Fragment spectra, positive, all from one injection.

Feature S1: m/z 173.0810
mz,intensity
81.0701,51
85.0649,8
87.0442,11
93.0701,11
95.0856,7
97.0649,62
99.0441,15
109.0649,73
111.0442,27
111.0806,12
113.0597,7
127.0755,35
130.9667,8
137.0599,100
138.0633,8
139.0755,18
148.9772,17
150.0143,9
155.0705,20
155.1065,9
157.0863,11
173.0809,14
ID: The ion is C8H13O4+. Observed at 1.1 min.
Annotated peaks: 173.0809: precursor | 155.0705: C8H11O3+ (loss of H2O) | 137.0599: C8H9O2+ (loss of 2 H2O) | 127.0755: C7H11O2+ (loss of CH2O2) | 113.0597: C6H9O2+ (loss of C2H4O2) | 111.0806: C7H11O+ (loss of CH2O3) | 111.0442: C6H7O2+ (loss of C2H6O2) | 109.0649: C7H9O+ (loss of CH2O2 + H2O) | 99.0441: C5H7O2+ (loss of C3H6O2) | 97.0649: C6H9O+ (loss of C2H4O3) | 95.0856: C7H11+ (loss of CH2O4) | 93.0701: C7H9+ (loss of CH4O4) | 87.0442: C4H7O2+ (loss of C4H6O2) | 85.0649: C5H9O+ (loss of C3H4O3) | 81.0701: C6H9+ (loss of C2H4O4)

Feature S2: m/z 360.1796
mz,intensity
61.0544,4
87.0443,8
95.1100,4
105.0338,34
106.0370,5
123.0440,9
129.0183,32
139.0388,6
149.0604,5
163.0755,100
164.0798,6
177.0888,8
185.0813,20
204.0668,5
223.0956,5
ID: Ion C20H26NO5+, likely [M+NH4]+ of C20H22O5; structure open. Observed at 1.3 min.
Chance of each structure for C20H22O5 [M+NH4]+: Di(propylene glycol) dibenzoate, CC(COCC(C)OC(=O)c1ccccc1)OC(=O)c1ccccc1 (30%) | 2-(2-benzoyloxypropoxy)propyl benzoate, CC(COC(=O)c1ccccc1)OCC(C)OC(=O)c1ccccc1 (14%) | 3-(3-benzoyloxypropoxy)propyl benzoate, O=C(OCCCOCCCOC(=O)c1ccccc1)c1ccccc1 (8%) | 2-(1-benzoyloxypropan-2-yloxy)propyl benzoate, CC(COC(=O)c1ccccc1)OC(C)COC(=O)c1ccccc1 (7%) | something else (41%)
Annotated peaks: 223.0956: C12H15O4+ | 204.0668: C11H10NO3+ | 185.0813: C9H13O4+ | 163.0755: C10H11O2+ | 149.0604: C9H9O2+ | 139.0388: C7H7O3+ | 129.0183: C5H5O4+ | 123.0440: C7H7O2+ | 105.0338: C7H5O+ | 87.0443: C4H7O2+

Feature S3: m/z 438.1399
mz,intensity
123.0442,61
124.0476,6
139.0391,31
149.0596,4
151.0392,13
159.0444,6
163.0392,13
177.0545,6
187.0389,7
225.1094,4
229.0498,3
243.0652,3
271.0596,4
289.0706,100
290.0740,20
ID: Ion C20H24NO10+, likely [M+NH4]+ of C20H20O10; structure open. Observed at 1.3 min.
Annotated peaks: 289.0706: C15H13O6+ | 271.0596: C15H11O5+ | 187.0389: C11H7O3+ | 177.0545: C10H9O3+ | 163.0392: C9H7O3+ | 159.0444: C10H7O2+ | 151.0392: C8H7O3+ | 139.0391: C7H7O3+ | 123.0442: C7H7O2+

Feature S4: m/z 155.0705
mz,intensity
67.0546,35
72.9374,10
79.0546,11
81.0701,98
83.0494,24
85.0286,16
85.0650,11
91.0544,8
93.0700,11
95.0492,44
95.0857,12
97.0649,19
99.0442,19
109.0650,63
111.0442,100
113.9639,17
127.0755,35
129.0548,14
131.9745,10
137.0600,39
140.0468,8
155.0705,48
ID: Level 3: related to the [M+H]+ ion of 2-(hydroxymethyl)benzoic acid, O=C(O)c1ccccc1CO, with +H2 (+2.0157 Da). Ion C8H11O3+, neutral C8H10O3. Treat the relationship as a lead only. Possibly an in-source product of S1. Observed at 1.1 min.
Annotated peaks: 155.0705: precursor | 137.0600: C8H9O2+ (loss of H2O) | 127.0755: C7H11O2+ (loss of CO) | 111.0442: C6H7O2+ (loss of C2H4O) | 109.0650: C7H9O+ (loss of CH2O2) | 99.0442: C5H7O2+ (loss of C3H4O) | 97.0649: C6H9O+ (loss of C2H2O2) | 95.0492: C6H7O+ (loss of C2H4O2) | 93.0700: C7H9+ (loss of CH2O3) | 91.0544: C7H7+ (loss of CH2O2 + H2O) | 85.0650: C5H9O+ (loss of C3H2O2) | 85.0286: C4H5O2+ (loss of C4H6O) | 83.0494: C5H7O+ (loss of C3H4O2) | 81.0701: C6H9+ (loss of C2H2O3) | 79.0546: C6H7+ (loss of C2H4O3) | 67.0546: C5H7+ (loss of C3H4O3)

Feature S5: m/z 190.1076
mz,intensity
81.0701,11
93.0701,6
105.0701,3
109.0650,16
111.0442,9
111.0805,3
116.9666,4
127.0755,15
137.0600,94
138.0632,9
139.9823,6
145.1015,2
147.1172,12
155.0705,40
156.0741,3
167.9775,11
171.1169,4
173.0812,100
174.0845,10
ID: Ion C8H16NO4+, likely [M+NH4]+ of C8H12O4; structure open. Observed at 1.2 min.
Annotated peaks: 173.0812: C8H13O4+ (loss of NH3) | 155.0705: C8H11O3+ (loss of H2O + NH3) | 137.0600: C8H9O2+ (loss of 2 H2O + NH3) | 127.0755: C7H11O2+ (loss of CH5NO2) | 111.0442: C6H7O2+ (loss of C2H9NO2) | 109.0650: C7H9O+ (loss of CH7NO3) | 93.0701: C7H9+ (loss of CH7NO4) | 81.0701: C6H9+

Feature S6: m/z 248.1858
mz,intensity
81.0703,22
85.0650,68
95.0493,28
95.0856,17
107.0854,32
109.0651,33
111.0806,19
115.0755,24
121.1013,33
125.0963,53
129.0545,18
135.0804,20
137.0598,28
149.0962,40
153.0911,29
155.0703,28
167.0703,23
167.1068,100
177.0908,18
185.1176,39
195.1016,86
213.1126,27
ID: Ion C12H26NO4+, likely [M+NH4]+ of C12H22O4; structure open. Observed at 1.1 min.
Annotated peaks: 185.1176: C10H17O3+ (loss of C2H9NO) | 167.1068: C10H15O2+ (loss of C2H11NO2) | 153.0911: C9H13O2+ (loss of C3H13NO2) | 149.0962: C10H13O+ (loss of C2H13NO3) | 135.0804: C9H11O+ | 129.0545: C6H9O3+ | 115.0755: C6H11O2+ | 111.0806: C7H11O+ | 109.0651: C7H9O+ | 107.0854: C8H11+ | 95.0856: C7H11+ | 95.0493: C6H7O+ | 85.0650: C5H9O+ | 81.0703: C6H9+

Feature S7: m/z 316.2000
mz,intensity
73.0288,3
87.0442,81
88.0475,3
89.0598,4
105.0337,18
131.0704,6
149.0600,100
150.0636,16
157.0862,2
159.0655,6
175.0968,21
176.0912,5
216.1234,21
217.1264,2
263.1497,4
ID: Unknown. Observed at 1.2 min.

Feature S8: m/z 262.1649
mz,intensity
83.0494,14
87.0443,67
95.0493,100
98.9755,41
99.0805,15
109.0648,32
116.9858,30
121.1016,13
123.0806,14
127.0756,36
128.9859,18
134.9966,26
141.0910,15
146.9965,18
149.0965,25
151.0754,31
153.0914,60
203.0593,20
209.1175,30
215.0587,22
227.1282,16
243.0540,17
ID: Ion C12H24NO5+, likely [M+NH4]+ of C12H20O5; structure open. Observed at 1.3 min.
Annotated peaks: 227.1282: C12H19O4+ (loss of H2O + NH3) | 209.1175: C12H17O3+ (loss of 2 H2O + NH3) | 153.0914: C9H13O2+ | 151.0754: C9H11O2+ | 149.0965: C10H13O+ | 141.0910: C8H13O2+ | 127.0756: C7H11O2+ | 109.0648: C7H9O+ | 99.0805: C6H11O+ | 95.0493: C6H7O+ | 87.0443: C4H7O2+ | 83.0494: C5H7O+

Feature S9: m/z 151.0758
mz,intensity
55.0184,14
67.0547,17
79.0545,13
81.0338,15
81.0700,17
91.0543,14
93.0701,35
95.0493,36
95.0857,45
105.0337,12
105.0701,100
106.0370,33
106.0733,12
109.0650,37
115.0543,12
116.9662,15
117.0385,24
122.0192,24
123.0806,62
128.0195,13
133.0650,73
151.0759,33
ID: The ion is C9H11O2+. Observed at 1.1 min.
Annotated peaks: 151.0759: precursor | 133.0650: C9H9O+ (loss of H2O) | 115.0543: C9H7+ (loss of 2 H2O) | 109.0650: C7H9O+ (loss of C2H2O) | 105.0701: C8H9+ (loss of CH2O2) | 105.0337: C7H5O+ (loss of C2H6O) | 95.0857: C7H11+ (loss of C2O2) | 95.0493: C6H7O+ (loss of C3H4O) | 93.0701: C7H9+ (loss of C2H2O2) | 91.0543: C7H7+ (loss of C2H4O2) | 81.0700: C6H9+ (loss of C3H2O2) | 81.0338: C5H5O+ (loss of C4H6O) | 79.0545: C6H7+ (loss of C3H4O2) | 67.0547: C5H7+ (loss of C4H4O2) | 55.0184: C3H3O+ (loss of C6H8O)

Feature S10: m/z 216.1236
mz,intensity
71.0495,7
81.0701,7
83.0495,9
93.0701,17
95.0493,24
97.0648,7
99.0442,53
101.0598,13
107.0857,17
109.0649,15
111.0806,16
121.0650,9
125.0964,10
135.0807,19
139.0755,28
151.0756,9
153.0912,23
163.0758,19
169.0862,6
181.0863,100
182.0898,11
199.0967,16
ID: The ion is C10H18NO4+. Co-elutes with S7, which gives this ion as a fragment: possibly formed in the source. Observed at 1.3 min.
Annotated peaks: 199.0967: C10H15O4+ (loss of NH3) | 181.0863: C10H13O3+ (loss of H2O + NH3) | 169.0862: C9H13O3+ (loss of CH5NO) | 163.0758: C10H11O2+ (loss of 2 H2O + NH3) | 153.0912: C9H13O2+ (loss of CH5NO2) | 151.0756: C9H11O2+ (loss of CH7NO2) | 139.0755: C8H11O2+ (loss of C2H7NO2) | 135.0807: C9H11O+ (loss of CH7NO3) | 121.0650: C8H9O+ (loss of C2H9NO3) | 111.0806: C7H11O+ | 109.0649: C7H9O+ | 107.0857: C8H11+ | 101.0598: C5H9O2+ | 99.0442: C5H7O2+ | 97.0648: C6H9O+ | 95.0493: C6H7O+ | 93.0701: C7H9+ | 83.0495: C5H7O+ | 81.0701: C6H9+ | 71.0495: C4H7O+

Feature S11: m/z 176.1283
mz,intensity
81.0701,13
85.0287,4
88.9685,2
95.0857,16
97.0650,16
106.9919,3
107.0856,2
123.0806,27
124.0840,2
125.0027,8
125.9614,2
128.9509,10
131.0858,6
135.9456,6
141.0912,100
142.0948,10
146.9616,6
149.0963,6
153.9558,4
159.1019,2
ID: Ion C8H18NO3+, likely [M+NH4]+ of C8H14O3; structure open. Observed at 1.2 min.
Chance of each structure for C8H14O3 [M+NH4]+: 5-ethyl-5-[(1R)-1-hydroxyethyl]oxolan-2-one, CCC1(C(C)O)CCC(=O)O1 (5%) | 4-ethyl-5-oxohexanoic acid, CCC(CCC(=O)O)C(C)=O (5%) | 6-(1-hydroxyethyl)-5-methyloxan-2-one, CC(O)C1OC(=O)CCC1C (4%) | something else (86%)
Annotated peaks: 141.0912: C8H13O2+ (loss of H2O + NH3) | 97.0650: C6H9O+ (loss of C2H9NO2) | 95.0857: C7H11+ (loss of CH7NO3) | 85.0287: C4H5O2+ (loss of C4H13NO) | 81.0701: C6H9+ (loss of C2H9NO3)

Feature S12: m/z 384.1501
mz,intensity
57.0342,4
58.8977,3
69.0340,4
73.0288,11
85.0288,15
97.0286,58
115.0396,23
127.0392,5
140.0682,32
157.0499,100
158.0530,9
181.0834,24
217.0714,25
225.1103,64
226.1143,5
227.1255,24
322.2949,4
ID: Ion C14H26NO11+, likely [M+NH4]+ of C14H22O11; structure open. Observed at 1.0 min.
Annotated peaks: 217.0714: C9H13O6+ | 157.0499: C7H9O4+ | 127.0392: C6H7O3+ | 115.0396: C5H7O3+ | 97.0286: C5H5O2+ | 85.0288: C4H5O2+ | 73.0288: C3H5O2+ | 69.0340: C4H5O+

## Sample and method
Organism: Homo sapiens
Instrument: Q Exactive
Sample: method: C18 reverse phase, positive ESI, Q Exactive; material: arm skin swab; time: day 14; extract: ethanol-water (9:1)
Repository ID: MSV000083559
